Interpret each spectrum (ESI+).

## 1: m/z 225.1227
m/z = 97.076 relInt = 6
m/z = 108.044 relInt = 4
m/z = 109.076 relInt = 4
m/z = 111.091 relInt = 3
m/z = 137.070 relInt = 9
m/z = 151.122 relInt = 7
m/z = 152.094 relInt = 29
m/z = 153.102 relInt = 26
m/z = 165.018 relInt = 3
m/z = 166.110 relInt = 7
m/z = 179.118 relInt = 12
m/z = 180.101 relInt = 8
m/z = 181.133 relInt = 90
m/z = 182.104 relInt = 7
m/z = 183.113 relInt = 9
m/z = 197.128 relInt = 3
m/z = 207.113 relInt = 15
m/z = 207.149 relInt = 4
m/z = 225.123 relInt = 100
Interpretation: Composition C11H17N2O3+; not identified further. It comes off at 2.3 min.
Peak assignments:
  225.123 = C11H17N2O3+ (precursor)
  207.113 = C11H15N2O2+ loss of H2O
  183.113 = C9H15N2O2+ loss of C2H2O
  181.133 = C10H17N2O+ loss of CO2
  180.101 = C10H14NO2+ loss of CH3NO
  179.118 = C10H15N2O+ loss of CH2O2
  153.102 = C8H13N2O+ loss of C3H4O2
  152.094 = C8H12N2O+•
  151.122 = C9H15N2+ loss of C2H2O3
  137.070 = C7H9N2O+ loss of C4H8O2
  109.076 = C6H9N2+
  97.076 = C5H9N2+

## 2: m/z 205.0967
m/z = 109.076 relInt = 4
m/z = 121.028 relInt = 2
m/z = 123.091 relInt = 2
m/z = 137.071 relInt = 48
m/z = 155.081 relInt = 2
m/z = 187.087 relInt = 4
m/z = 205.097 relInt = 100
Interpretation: Composition C11H13N2O2+; not identified further. It comes off at 2.3 min.
Peak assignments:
  205.097 = C11H13N2O2+ (precursor)
  187.087 = C11H11N2O+ loss of H2O
  137.071 = C7H9N2O+ loss of C4H4O
  123.091 = C7H11N2+ loss of C4H2O2
  109.076 = C6H9N2+ loss of C5H4O2

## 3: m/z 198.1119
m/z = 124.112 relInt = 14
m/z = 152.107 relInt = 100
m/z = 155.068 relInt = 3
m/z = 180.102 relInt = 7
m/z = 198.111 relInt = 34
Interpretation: C10H16NO3+; most likely C10H15NO3 as [M+H]+. No structure assigned. It comes off at 2.4 min.
Peak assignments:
  198.111 = C10H16NO3+ (precursor)
  180.102 = C10H14NO2+ loss of H2O
  152.107 = C9H14NO+ loss of CH2O2
  124.112 = C8H14N+ loss of C2H2O3

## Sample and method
Acquired on: Q Exactive
Sample: extract: methanol-water (1:1); material: coffee stain extract; run type: standard; method: C18 reverse phase, ESI positive, Q Exactive
Project: phase2 1000 teeth
